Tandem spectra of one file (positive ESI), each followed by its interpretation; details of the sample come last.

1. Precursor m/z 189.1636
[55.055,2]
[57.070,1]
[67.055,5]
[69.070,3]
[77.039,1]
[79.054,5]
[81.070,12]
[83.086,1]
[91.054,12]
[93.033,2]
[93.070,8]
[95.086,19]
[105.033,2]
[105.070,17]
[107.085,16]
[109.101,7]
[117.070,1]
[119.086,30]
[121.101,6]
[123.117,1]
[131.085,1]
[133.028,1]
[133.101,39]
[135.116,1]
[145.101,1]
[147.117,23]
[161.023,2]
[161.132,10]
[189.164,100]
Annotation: Composition C14H21+; not identified further. (p = 1.00). tR 461 s.
Peaks: 55.055: C4H7+ loss of C10H14; 67.055: C5H7+ loss of C9H14; 69.070: C5H9+ loss of C9H12; 79.054: C6H7+ loss of C8H14; 81.070: C6H9+ loss of C8H12; 91.054: C7H7+ loss of C7H14; 93.070: C7H9+ loss of C7H12; 95.086: C7H11+ loss of C7H10; 105.070: C8H9+ loss of C6H12; 107.085: C8H11+ loss of C6H10; 109.101: C8H13+ loss of C6H8; 119.086: C9H11+ loss of C5H10; 133.101: C10H13+ loss of C4H8; 147.117: C11H15+ loss of C3H6; 161.132: C12H17+ loss of C2H4; 189.164: precursor

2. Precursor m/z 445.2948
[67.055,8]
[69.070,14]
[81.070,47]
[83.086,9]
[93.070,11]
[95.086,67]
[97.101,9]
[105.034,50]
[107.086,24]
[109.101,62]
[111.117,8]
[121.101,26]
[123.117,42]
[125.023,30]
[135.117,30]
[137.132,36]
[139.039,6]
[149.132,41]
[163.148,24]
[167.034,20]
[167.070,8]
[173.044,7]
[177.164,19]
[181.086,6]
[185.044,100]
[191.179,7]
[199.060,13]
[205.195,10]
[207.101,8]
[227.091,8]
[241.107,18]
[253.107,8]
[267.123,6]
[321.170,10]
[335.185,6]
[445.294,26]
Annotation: Likely formula C27H40O5 ([M+H]+, ion C27H41O5+). Class: Prenol lipids. (p = 0.83). tR 471 s.
Peaks: 67.055: C5H7+; 69.070: C5H9+; 81.070: C6H9+; 83.086: C6H11+; 93.070: C7H9+; 95.086: C7H11+; 97.101: C7H13+; 105.034: C7H5O+; 107.086: C8H11+; 109.101: C8H13+; 111.117: C8H15+; 123.117: C9H15+; 125.023: C6H5O3+; 135.117: C10H15+; 137.132: C10H17+; 139.039: C7H7O3+; 149.132: C11H17+; 163.148: C12H19+; 167.034: C8H7O4+; 167.070: C9H11O3+; 173.044: C7H9O5+; 177.164: C13H21+; 181.086: C10H13O3+; 185.044: C8H9O5+; 191.179: C14H23+; 199.060: C9H11O5+; 205.195: C15H25+; 207.101: C12H15O3+; 227.091: C11H15O5+; 241.107: C12H17O5+; 253.107: C13H17O5+ loss of C14H24; 267.123: C14H19O5+ loss of C13H22; 321.170: C18H25O5+ loss of C9H16; 335.185: C19H27O5+ loss of C8H14; 445.294: precursor

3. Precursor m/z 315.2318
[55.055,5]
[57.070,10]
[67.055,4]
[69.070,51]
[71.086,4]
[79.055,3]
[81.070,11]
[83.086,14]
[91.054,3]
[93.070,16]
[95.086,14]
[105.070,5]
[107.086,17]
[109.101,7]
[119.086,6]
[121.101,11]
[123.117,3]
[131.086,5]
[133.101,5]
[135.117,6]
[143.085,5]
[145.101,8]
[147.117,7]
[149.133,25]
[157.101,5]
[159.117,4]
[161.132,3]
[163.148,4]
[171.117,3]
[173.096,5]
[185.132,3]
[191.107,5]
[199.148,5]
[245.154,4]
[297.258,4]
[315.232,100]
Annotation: Composition C21H31O2+; not identified further. (p = 1.00). tR 469 s.
Peaks: 55.055: C4H7+; 57.070: C4H9+; 67.055: C5H7+; 69.070: C5H9+; 71.086: C5H11+; 79.055: C6H7+; 81.070: C6H9+; 83.086: C6H11+; 91.054: C7H7+; 93.070: C7H9+; 95.086: C7H11+; 105.070: C8H9+; 107.086: C8H11+; 109.101: C8H13+; 119.086: C9H11+ loss of C12H20O2; 123.117: C9H15+ loss of C12H16O2; 131.086: C10H11+ loss of C11H20O2; 133.101: C10H13+ loss of C11H18O2; 135.117: C10H15+ loss of C11H16O2; 143.085: C11H11+ loss of C10H20O2; 145.101: C11H13+ loss of C10H18O2; 147.117: C11H15+ loss of C10H16O2; 149.133: C11H17+ loss of C10H14O2; 157.101: C12H13+ loss of C9H18O2; 159.117: C12H15+ loss of C9H16O2; 161.132: C12H17+ loss of C9H14O2; 163.148: C12H19+ loss of C9H12O2; 171.117: C13H15+ loss of C8H16O2; 173.096: C12H13O+ loss of C9H18O; 185.132: C14H17+ loss of C7H14O2; 191.107: C12H15O2+ loss of C9H16; 199.148: C15H19+ loss of C6H12O2; 245.154: C16H21O2+ loss of C5H10; 315.232: precursor

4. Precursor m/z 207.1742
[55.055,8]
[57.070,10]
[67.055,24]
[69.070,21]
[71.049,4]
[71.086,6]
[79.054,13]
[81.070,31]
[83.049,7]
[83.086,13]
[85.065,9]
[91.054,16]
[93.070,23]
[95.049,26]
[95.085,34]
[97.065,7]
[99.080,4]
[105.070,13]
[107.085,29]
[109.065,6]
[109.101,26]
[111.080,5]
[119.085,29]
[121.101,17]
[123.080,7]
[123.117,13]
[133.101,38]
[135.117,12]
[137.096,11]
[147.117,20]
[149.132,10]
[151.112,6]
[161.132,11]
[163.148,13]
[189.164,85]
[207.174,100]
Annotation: Composition C14H23O+; not identified further. (p = 1.00). tR 460 s.
Peaks: 55.055: C4H7+ loss of C10H16O; 57.070: C4H9+ loss of C10H14O; 67.055: C5H7+ loss of C9H16O; 69.070: C5H9+ loss of C9H14O; 71.049: C4H7O+ loss of C10H16; 71.086: C5H11+ loss of C9H12O; 79.054: C6H7+ loss of C8H16O; 81.070: C6H9+ loss of C8H14O; 83.049: C5H7O+ loss of C9H16; 83.086: C6H11+ loss of C8H12O; 85.065: C5H9O+ loss of C9H14; 91.054: C7H7+ loss of C7H16O; 93.070: C7H9+ loss of C7H14O; 95.049: C6H7O+ loss of C8H16; 95.085: C7H11+ loss of C7H12O; 97.065: C6H9O+ loss of C8H14; 99.080: C6H11O+ loss of C8H12; 105.070: C8H9+ loss of C6H14O; 107.085: C8H11+ loss of C6H12O; 109.065: C7H9O+ loss of C7H14; 109.101: C8H13+ loss of C6H10O; 111.080: C7H11O+ loss of C7H12; 119.085: C9H11+ loss of C5H12O; 123.080: C8H11O+ loss of C6H12; 123.117: C9H15+ loss of C5H8O; 133.101: C10H13+ loss of C4H10O; 135.117: C10H15+ loss of C4H8O; 137.096: C9H13O+ loss of C5H10; 147.117: C11H15+ loss of C3H8O; 149.132: C11H17+ loss of C3H6O; 151.112: C10H15O+ loss of C4H8; 161.132: C12H17+ loss of C2H6O; 163.148: C12H19+ loss of C2H4O; 189.164: C14H21+ loss of H2O; 207.174: precursor

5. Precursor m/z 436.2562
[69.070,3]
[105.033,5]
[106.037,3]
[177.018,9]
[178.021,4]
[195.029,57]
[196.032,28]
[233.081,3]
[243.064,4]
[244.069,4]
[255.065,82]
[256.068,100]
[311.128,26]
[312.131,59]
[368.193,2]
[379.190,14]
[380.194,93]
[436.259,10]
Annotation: No confident match or formula. tR 465 s.

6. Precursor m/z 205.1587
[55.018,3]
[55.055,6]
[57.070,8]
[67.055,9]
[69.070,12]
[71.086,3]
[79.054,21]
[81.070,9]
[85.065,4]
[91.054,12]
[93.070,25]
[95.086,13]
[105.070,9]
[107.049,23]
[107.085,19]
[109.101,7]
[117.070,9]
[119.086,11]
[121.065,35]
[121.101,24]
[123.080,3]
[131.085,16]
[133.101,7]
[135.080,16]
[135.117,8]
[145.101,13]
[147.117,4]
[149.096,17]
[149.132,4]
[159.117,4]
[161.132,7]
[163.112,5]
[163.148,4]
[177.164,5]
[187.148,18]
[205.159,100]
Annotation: Composition C14H21O+; not identified further. (p = 1.00). tR 471 s.
Peaks: 55.018: C3H3O+ loss of C11H18; 55.055: C4H7+ loss of C10H14O; 57.070: C4H9+ loss of C10H12O; 67.055: C5H7+ loss of C9H14O; 69.070: C5H9+ loss of C9H12O; 71.086: C5H11+ loss of C9H10O; 79.054: C6H7+ loss of C8H14O; 81.070: C6H9+ loss of C8H12O; 85.065: C5H9O+ loss of C9H12; 91.054: C7H7+ loss of C7H14O; 93.070: C7H9+ loss of C7H12O; 95.086: C7H11+ loss of C7H10O; 105.070: C8H9+ loss of C6H12O; 107.049: C7H7O+ loss of C7H14; 107.085: C8H11+ loss of C6H10O; 109.101: C8H13+ loss of C6H8O; 117.070: C9H9+ loss of C5H12O; 119.086: C9H11+ loss of C5H10O; 121.065: C8H9O+ loss of C6H12; 123.080: C8H11O+ loss of C6H10; 131.085: C10H11+ loss of C4H10O; 133.101: C10H13+ loss of C4H8O; 135.080: C9H11O+ loss of C5H10; 135.117: C10H15+ loss of C4H6O; 145.101: C11H13+ loss of C3H8O; 147.117: C11H15+ loss of C3H6O; 149.096: C10H13O+ loss of C4H8; 149.132: C11H17+ loss of C3H4O; 159.117: C12H15+ loss of C2H6O; 161.132: C12H17+ loss of C2H4O; 163.112: C11H15O+ loss of C3H6; 163.148: C12H19+ loss of C2H2O; 177.164: C13H21+ loss of CO; 187.148: C14H19+ loss of H2O; 205.159: precursor

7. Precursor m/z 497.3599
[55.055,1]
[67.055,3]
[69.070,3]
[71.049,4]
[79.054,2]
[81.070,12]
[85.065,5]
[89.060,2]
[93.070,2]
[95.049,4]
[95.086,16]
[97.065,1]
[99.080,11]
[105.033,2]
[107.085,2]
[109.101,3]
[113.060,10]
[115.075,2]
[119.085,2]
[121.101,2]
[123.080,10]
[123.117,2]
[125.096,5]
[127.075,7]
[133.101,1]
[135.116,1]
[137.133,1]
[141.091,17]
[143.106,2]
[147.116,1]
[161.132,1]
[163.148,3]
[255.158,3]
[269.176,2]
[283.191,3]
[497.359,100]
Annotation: Composition C30H50NaO4+; not identified further. Another ion of the same compound would help confirm this. (p = 0.91). tR 468 s.
Peaks: 55.055: C4H7+; 67.055: C5H7+; 69.070: C5H9+; 71.049: C4H7O+; 79.054: C6H7+; 81.070: C6H9+; 85.065: C5H9O+; 93.070: C7H9+; 95.049: C6H7O+; 95.086: C7H11+; 97.065: C6H9O+; 99.080: C6H11O+; 105.033: C7H5O+; 107.085: C8H11+; 109.101: C8H13+; 113.060: C6H9O2+; 115.075: C6H11O2+; 119.085: C9H11+; 123.080: C8H11O+; 123.117: C9H15+; 125.096: C8H13O+; 127.075: C7H11O2+; 133.101: C10H13+; 135.116: C10H15+; 137.133: C10H17+; 141.091: C8H13O2+; 143.106: C8H15O2+; 147.116: C11H15+; 161.132: C12H17+; 163.148: C12H19+; 255.158: C14H23O4+; 283.191: C16H27O4+; 497.359: precursor

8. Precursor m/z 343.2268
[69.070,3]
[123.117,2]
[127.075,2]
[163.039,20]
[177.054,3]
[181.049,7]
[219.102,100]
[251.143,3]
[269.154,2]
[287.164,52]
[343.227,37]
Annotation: Composition C22H31O3+; not identified further. (p = 1.00). tR 465 s.
Peaks: 163.039: C9H7O3+ loss of C13H24; 219.102: C13H15O3+ loss of C9H16; 287.164: C18H23O3+ loss of C4H8; 343.227: precursor

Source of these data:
Source given for the study: environmental samples
Instrument: Q Exactive
Method: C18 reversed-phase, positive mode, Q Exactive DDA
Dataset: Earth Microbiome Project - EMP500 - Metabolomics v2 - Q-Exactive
